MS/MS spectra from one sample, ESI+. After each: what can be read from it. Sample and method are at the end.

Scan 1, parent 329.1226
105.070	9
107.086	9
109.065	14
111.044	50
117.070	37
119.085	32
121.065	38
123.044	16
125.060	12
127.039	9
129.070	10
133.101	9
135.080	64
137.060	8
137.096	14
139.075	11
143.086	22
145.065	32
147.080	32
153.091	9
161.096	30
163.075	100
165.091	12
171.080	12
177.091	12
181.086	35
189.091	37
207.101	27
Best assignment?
Likely formula C15H20O8 ([M+H]+, ion C15H21O8+). Retention time: 407 s.
Annotated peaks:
- 207.101: C12H15O3+
- 189.091: C12H13O2+
- 181.086: C10H13O3+
- 177.091: C11H13O2+
- 171.080: C12H11O+
- 165.091: C10H13O2+
- 163.075: C10H11O2+
- 161.096: C11H13O+
- 153.091: C9H13O2+
- 147.080: C10H11O+
- 145.065: C10H9O+
- 143.086: C11H11+
- 139.075: C8H11O2+
- 137.096: C9H13O+
- 137.060: C8H9O2+
- 135.080: C9H11O+
- 133.101: C10H13+
- 129.070: C10H9+
- 127.039: C6H7O3+
- 125.060: C7H9O2+
- 123.044: C7H7O2+
- 121.065: C8H9O+
- 119.085: C9H11+
- 117.070: C9H9+
- 111.044: C6H7O2+
- 109.065: C7H9O+
- 107.086: C8H11+
- 105.070: C8H9+

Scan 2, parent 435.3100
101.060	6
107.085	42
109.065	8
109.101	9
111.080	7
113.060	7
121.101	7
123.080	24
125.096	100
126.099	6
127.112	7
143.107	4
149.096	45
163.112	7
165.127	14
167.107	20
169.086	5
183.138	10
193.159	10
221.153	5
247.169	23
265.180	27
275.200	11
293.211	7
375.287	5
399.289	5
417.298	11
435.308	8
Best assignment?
The ion is C26H43O5+. Retention time: 472 s.
Annotated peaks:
- 435.308: C26H43O5+ precursor
- 399.289: C26H39O3+ (loss of 2 H2O)
- 293.211: C18H29O3+
- 275.200: C18H27O2+
- 265.180: C16H25O3+
- 247.169: C16H23O2+
- 221.153: C14H21O2+
- 193.159: C13H21O+
- 183.138: C11H19O2+
- 169.086: C9H13O3+
- 167.107: C10H15O2+
- 165.127: C11H17O+
- 163.112: C11H15O+
- 149.096: C10H13O+
- 143.107: C8H15O2+
- 127.112: C8H15O+
- 125.096: C8H13O+
- 123.080: C8H11O+
- 121.101: C9H13+
- 113.060: C6H9O2+
- 111.080: C7H11O+
- 109.101: C8H13+
- 109.065: C7H9O+
- 107.085: C8H11+
- 101.060: C5H9O2+

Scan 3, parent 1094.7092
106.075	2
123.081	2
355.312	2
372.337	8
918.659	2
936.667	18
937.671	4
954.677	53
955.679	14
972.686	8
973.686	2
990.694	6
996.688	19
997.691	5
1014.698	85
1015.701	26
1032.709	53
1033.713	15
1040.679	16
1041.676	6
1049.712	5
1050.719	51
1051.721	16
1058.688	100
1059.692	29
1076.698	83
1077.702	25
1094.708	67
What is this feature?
Likely formula C58H99N3O16 ([M+H]+, ion C58H100N3O16+). Retention time: 419 s.
Annotated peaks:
- 1094.708: C58H100N3O16+ precursor
- 1076.698: C58H98N3O15+ (loss of H2O)
- 1058.688: C58H96N3O14+ (loss of 2 H2O)
- 1050.719: C57H100N3O14+ (loss of CO2)
- 1040.679: C58H94N3O13+ (loss of 3 H2O)
- 1032.709: C57H98N3O13+ (loss of CH2O3)
- 1014.698: C57H96N3O12+ (loss of CH4O4)
- 996.688: C57H94N3O11+ (loss of CH6O5)
- 972.686: C55H94N3O11+
- 954.677: C55H92N3O10+
- 936.667: C55H90N3O9+
- 372.337: C24H42N3+

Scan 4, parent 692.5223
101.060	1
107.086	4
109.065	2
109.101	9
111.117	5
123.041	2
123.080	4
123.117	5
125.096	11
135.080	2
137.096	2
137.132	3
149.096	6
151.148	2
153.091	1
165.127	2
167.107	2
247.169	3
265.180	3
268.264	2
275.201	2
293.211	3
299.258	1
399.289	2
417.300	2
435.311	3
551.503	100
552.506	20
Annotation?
[M+H]+ of PE 32:0, C37H74NO8P (rule-based lipid annotation). Retention time: 483 s.
Annotated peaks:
- 551.503: C35H67O4+
- 149.096: C10H13O+
- 125.096: C8H13O+
- 123.117: C9H15+
- 123.080: C8H11O+
- 111.117: C8H15+
- 109.101: C8H13+
- 107.086: C8H11+

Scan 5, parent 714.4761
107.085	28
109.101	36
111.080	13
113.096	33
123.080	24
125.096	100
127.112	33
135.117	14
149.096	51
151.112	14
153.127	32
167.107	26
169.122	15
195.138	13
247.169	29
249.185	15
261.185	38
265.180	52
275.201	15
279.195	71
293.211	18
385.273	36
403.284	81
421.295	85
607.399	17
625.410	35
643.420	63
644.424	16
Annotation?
Likely formula C38H64O11 ([M+NH4]+, ion C38H68NO11+). Retention time: 437 s.
Annotated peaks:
- 643.420: C38H59O8+ (loss of H9NO3)
- 625.410: C38H57O7+ (loss of H11NO4)
- 421.295: C25H41O5+
- 403.284: C25H39O4+
- 385.273: C25H37O3+
- 293.211: C18H29O3+
- 279.195: C17H27O3+
- 275.201: C18H27O2+
- 265.180: C16H25O3+
- 261.185: C17H25O2+
- 249.185: C16H25O2+
- 247.169: C16H23O2+
- 195.138: C12H19O2+
- 169.122: C10H17O2+
- 167.107: C10H15O2+
- 153.127: C10H17O+
- 151.112: C10H15O+
- 149.096: C10H13O+
- 135.117: C10H15+
- 127.112: C8H15O+
- 125.096: C8H13O+
- 123.080: C8H11O+
- 113.096: C7H13O+
- 111.080: C7H11O+
- 109.101: C8H13+
- 107.085: C8H11+

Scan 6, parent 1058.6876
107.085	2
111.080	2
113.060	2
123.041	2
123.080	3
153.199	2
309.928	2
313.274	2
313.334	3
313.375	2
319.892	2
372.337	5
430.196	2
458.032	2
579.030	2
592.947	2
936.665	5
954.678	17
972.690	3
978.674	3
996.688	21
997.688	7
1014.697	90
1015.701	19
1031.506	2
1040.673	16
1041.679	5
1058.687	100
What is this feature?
Not annotated. Retention time: 435 s.

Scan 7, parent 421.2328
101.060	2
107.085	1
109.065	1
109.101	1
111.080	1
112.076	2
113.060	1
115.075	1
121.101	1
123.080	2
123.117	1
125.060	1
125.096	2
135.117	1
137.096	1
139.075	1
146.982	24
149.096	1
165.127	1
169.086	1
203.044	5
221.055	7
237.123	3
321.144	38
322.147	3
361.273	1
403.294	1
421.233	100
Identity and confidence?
Likely formula C18H39O7P ([M+Na]+, ion C18H39NaO7P+). Likely class: Organic phosphoric acids and derivatives. Retention time: 450 s.
Annotated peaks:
- 421.233: C18H39NaO7P+ precursor
- 321.144: C12H27NaO6P+
- 221.055: C6H15NaO5P+
- 203.044: C6H13NaO4P+
- 146.982: C2H5NaO4P+
- 125.096: C8H13O+
- 123.080: C8H11O+
- 101.060: C5H9O2+
Possible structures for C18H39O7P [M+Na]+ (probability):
- Tri(butoxyethyl)phosphate, CCCCOCCOP(=O)(OCCOCCCC)OCCOCCCC, p=17%
- not listed, p=83%

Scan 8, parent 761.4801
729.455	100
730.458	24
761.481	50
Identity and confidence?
Likely formula C41H70O11 ([M+Na]+, ion C41H70NaO11+). Retention time: 498 s.
Annotated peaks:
- 761.481: C41H70NaO11+ precursor
- 729.455: C40H66NaO10+ (loss of CH4O)
Possible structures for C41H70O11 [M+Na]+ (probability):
- COC1CC(CC2CCC(C)C(C(C)C(=O)O)O2)OC2(OC(C)(C3CCC(C)(C4OC(C5OC(CO)(OC)C(C)CC5C)CC4C)O3)CC2C)C1C, p=6%
- COC1CC(CC(O)CCC(C)C=C(C)C(=O)O)OC2(OC(C)(C3CCC(C)(C4OC(C5OC(OC)(OC)C(C)CC5C)CC4C)O3)CC2C)C1C, p=4%
- COC(=O)C(C)C1OC(CC2CC(OC)C(C)C3(O2)OC(C)(C2CCC(C)(C4OC(C5OC(O)(CO)C(C)CC5C)CC4C)O2)CC3C)CCC1C (in silico), p=3%
- not listed, p=87%

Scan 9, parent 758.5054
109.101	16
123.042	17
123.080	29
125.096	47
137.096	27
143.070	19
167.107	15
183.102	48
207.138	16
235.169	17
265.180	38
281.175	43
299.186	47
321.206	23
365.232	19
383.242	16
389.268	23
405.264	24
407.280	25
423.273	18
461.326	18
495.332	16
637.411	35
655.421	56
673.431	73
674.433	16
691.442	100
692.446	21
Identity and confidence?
Likely formula C40H68O12 ([M+NH4]+, ion C40H72NO12+). Retention time: 462 s.
Annotated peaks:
- 691.442: C39H63O10+ (loss of CH9NO2)
- 673.431: C39H61O9+ (loss of CH11NO3)
- 655.421: C39H59O8+
- 495.332: C28H47O7+
- 461.326: C28H45O5+
- 423.273: C24H39O6+
- 407.280: C24H39O5+
- 405.264: C24H37O5+
- 389.268: C24H37O4+
- 383.242: C21H35O6+
- 365.232: C21H33O5+
- 321.206: C19H29O4+
- 299.186: C16H27O5+
- 281.175: C16H25O4+
- 265.180: C16H25O3+
- 235.169: C15H23O2+
- 207.138: C13H19O2+
- 183.102: C10H15O3+
- 167.107: C10H15O2+
- 143.070: C7H11O3+
- 137.096: C9H13O+
- 125.096: C8H13O+
- 123.080: C8H11O+
- 109.101: C8H13+

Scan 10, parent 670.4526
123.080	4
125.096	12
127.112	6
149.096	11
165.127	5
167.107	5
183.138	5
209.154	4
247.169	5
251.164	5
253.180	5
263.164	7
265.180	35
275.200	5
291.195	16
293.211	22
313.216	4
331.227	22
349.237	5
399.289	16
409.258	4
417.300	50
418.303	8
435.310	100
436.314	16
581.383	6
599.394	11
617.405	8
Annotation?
Likely formula C36H60O10 ([M+NH4]+, ion C36H64NO10+). Retention time: 485 s.
Annotated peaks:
- 617.405: C36H57O8+ (loss of 2 H2O + NH3)
- 599.394: C36H55O7+ (loss of H9NO3)
- 581.383: C36H53O6+ (loss of H11NO4)
- 435.310: C26H43O5+
- 417.300: C26H41O4+
- 409.258: C23H37O6+
- 349.237: C21H33O4+
- 331.227: C21H31O3+
- 293.211: C18H29O3+
- 291.195: C18H27O3+
- 275.200: C18H27O2+
- 265.180: C16H25O3+
- 263.164: C16H23O3+
- 253.180: C15H25O3+
- 251.164: C15H23O3+
- 247.169: C16H23O2+
- 183.138: C11H19O2+
- 167.107: C10H15O2+
- 165.127: C11H17O+
- 149.096: C10H13O+
- 127.112: C8H15O+
- 125.096: C8H13O+
- 123.080: C8H11O+

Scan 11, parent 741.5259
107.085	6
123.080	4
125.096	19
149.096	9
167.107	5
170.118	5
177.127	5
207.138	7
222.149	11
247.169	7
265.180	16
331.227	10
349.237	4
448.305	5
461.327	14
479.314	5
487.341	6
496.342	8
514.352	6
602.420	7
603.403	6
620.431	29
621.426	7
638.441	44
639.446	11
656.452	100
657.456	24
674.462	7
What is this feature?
Likely formula C40H69NO10 ([M+NH4]+, ion C40H73N2O10+). Retention time: 471 s.
Annotated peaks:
- 674.462: C39H64NO8+ (loss of CH9NO2)
- 656.452: C39H62NO7+ (loss of CH11NO3)
- 638.441: C39H60NO6+
- 461.327: C28H45O5+
- 448.305: C26H42NO5+
- 349.237: C21H33O4+
- 331.227: C21H31O3+
- 265.180: C16H25O3+
- 247.169: C16H23O2+
- 222.149: C13H20NO2+
- 207.138: C13H19O2+
- 177.127: C12H17O+
- 170.118: C9H16NO2+
- 167.107: C10H15O2+
- 149.096: C10H13O+
- 125.096: C8H13O+
- 123.080: C8H11O+
- 107.085: C8H11+
Possible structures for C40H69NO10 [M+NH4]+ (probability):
- COC1CC(CC2CCC(C)C(C(C)C(N)=O)O2)OC2(OC(C)(C3CCC(C)(C4OC(C5OC(O)(CO)C(C)CC5C)CC4C)O3)CC2C)C1C (in silico), p=13%
- COC1CC(CC(O)CCC(C)C=C(C)C(N)=O)OC2(OC(C)(C3CCC(C)(C4OC(C5OC(O)(CO)C(C)CC5C)CC4C)O3)CC2C)C1C (in silico), p=3%
- not listed, p=84%

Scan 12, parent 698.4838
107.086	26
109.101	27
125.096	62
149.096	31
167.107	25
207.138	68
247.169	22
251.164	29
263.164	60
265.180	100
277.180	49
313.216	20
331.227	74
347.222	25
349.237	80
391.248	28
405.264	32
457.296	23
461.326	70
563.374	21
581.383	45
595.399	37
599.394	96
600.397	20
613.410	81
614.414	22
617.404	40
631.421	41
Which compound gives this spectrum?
Likely formula C38H64O10 ([M+NH4]+, ion C38H68NO10+). Retention time: 505 s.
Annotated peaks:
- 631.421: C37H59O8+ (loss of CH9NO2)
- 617.404: C36H57O8+ (loss of C2H11NO2)
- 613.410: C37H57O7+ (loss of CH11NO3)
- 599.394: C36H55O7+ (loss of C2H13NO3)
- 595.399: C37H55O6+
- 581.383: C36H53O6+
- 461.326: C28H45O5+
- 405.264: C24H37O5+
- 391.248: C23H35O5+
- 349.237: C21H33O4+
- 347.222: C21H31O4+
- 331.227: C21H31O3+
- 313.216: C21H29O2+
- 277.180: C17H25O3+
- 265.180: C16H25O3+
- 263.164: C16H23O3+
- 251.164: C15H23O3+
- 247.169: C16H23O2+
- 207.138: C13H19O2+
- 167.107: C10H15O2+
- 149.096: C10H13O+
- 125.096: C8H13O+
- 109.101: C8H13+
- 107.086: C8H11+

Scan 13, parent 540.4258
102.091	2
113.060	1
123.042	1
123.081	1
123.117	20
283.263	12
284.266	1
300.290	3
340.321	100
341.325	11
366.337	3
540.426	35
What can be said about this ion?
The ion is C31H58NO6+. Likely class: Fatty Acyls. Retention time: 456 s.
Annotated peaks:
- 540.426: C31H58NO6+ precursor
- 340.321: C21H42NO2+
- 283.263: C18H35O2+
- 123.117: C9H15+

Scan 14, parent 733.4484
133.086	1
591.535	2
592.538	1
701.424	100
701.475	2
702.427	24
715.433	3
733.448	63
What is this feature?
Likely formula C39H66O11 ([M+Na]+, ion C39H66NaO11+). Another ion of the same compound would help confirm this. Retention time: 462 s.
Annotated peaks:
- 733.448: C39H66NaO11+ precursor
- 701.424: C38H62NaO10+ (loss of CH4O)

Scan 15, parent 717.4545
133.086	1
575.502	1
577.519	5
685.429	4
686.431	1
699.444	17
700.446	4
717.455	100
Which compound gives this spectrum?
Likely formula C39H66O10 ([M+Na]+, ion C39H66NaO10+). Another ion of the same compound would help confirm this. Retention time: 493 s.
Annotated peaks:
- 717.455: C39H66NaO10+ precursor
- 699.444: C39H64NaO9+ (loss of H2O)
- 685.429: C38H62NaO9+ (loss of CH4O)

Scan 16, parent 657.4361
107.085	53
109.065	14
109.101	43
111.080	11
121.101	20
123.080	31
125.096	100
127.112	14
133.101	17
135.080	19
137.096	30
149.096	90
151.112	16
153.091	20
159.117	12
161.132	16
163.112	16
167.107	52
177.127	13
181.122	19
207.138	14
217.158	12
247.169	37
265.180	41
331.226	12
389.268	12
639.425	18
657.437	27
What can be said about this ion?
The ion is C39H61O8+. Retention time: 487 s.
Annotated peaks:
- 657.437: C39H61O8+ precursor
- 639.425: C39H59O7+ (loss of H2O)
- 389.268: C24H37O4+
- 331.226: C21H31O3+
- 265.180: C16H25O3+
- 247.169: C16H23O2+
- 217.158: C15H21O+
- 207.138: C13H19O2+
- 181.122: C11H17O2+
- 177.127: C12H17O+
- 167.107: C10H15O2+
- 163.112: C11H15O+
- 161.132: C12H17+
- 159.117: C12H15+
- 153.091: C9H13O2+
- 151.112: C10H15O+
- 149.096: C10H13O+
- 137.096: C9H13O+
- 135.080: C9H11O+
- 133.101: C10H13+
- 127.112: C8H15O+
- 125.096: C8H13O+
- 123.080: C8H11O+
- 121.101: C9H13+
- 111.080: C7H11O+
- 109.101: C8H13+
- 109.065: C7H9O+
- 107.085: C8H11+

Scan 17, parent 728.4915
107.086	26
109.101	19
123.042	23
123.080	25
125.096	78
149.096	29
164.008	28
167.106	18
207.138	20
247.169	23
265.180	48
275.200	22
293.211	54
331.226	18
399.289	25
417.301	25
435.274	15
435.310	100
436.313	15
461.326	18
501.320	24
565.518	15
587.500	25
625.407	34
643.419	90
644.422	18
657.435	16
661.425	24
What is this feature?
Likely formula C39H66O11 ([M+NH4]+, ion C39H70NO11+). Retention time: 482 s.
Annotated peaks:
- 657.435: C39H61O8+ (loss of H9NO3)
- 643.419: C38H59O8+ (loss of CH11NO3)
- 565.518: C36H69O4+
- 461.326: C28H45O5+
- 435.310: C26H43O5+
- 435.274: C25H39O6+
- 399.289: C26H39O3+
- 331.226: C21H31O3+
- 293.211: C18H29O3+
- 275.200: C18H27O2+
- 265.180: C16H25O3+
- 247.169: C16H23O2+
- 207.138: C13H19O2+
- 167.106: C10H15O2+
- 149.096: C10H13O+
- 125.096: C8H13O+
- 123.080: C8H11O+
- 109.101: C8H13+
- 107.086: C8H11+

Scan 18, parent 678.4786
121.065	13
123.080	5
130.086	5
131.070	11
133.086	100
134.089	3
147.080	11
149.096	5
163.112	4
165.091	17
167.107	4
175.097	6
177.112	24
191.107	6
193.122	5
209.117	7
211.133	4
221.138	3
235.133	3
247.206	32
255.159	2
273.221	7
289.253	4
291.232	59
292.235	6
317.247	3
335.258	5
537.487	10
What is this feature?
The ion is C35H68NO11+. Likely class: Phenol ethers. Retention time: 460 s.
Annotated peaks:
- 537.487: C34H65O4+
- 335.258: C21H35O3+
- 291.232: C19H31O2+
- 273.221: C19H29O+
- 247.206: C17H27O+
- 209.117: C12H17O3+
- 193.122: C12H17O2+
- 191.107: C12H15O2+
- 177.112: C8H17O4+
- 175.097: C8H15O4+
- 167.107: C10H15O2+
- 165.091: C10H13O2+
- 149.096: C10H13O+
- 147.080: C10H11O+
- 133.086: C6H13O3+
- 131.070: C6H11O3+
- 123.080: C8H11O+
- 121.065: C8H9O+

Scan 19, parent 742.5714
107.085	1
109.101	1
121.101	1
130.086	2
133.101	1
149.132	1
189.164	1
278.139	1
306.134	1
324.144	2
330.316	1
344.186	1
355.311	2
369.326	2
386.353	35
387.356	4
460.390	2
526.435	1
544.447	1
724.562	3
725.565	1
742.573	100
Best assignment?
Formula C40H82NO7P ([M+Na]+), rings plus double bonds: 1. No structure assigned. Retention time: 408 s.
Annotated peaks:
- 742.573: C40H82NNaO7P+ precursor
- 724.562: C40H80NNaO6P+ (loss of H2O)
- 460.390: C26H55NO3P+
- 130.086: C6H12NO2+

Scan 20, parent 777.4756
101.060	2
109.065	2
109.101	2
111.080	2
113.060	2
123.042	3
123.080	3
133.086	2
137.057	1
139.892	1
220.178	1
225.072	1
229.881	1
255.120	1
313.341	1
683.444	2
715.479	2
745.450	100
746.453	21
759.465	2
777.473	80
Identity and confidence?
Likely formula C41H70O12 ([M+Na]+, ion C41H70NaO12+). Retention time: 467 s.
Annotated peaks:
- 777.473: C41H70NaO12+ precursor
- 745.450: C40H66NaO11+ (loss of CH4O)

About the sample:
Sample origin: Streptomyces sp.
MS platform: Q Exactive
Material: culture extract
Method: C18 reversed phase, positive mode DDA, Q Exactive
Medium: ISP-2 agar
Time: 14 days
Extract: methanol
Study: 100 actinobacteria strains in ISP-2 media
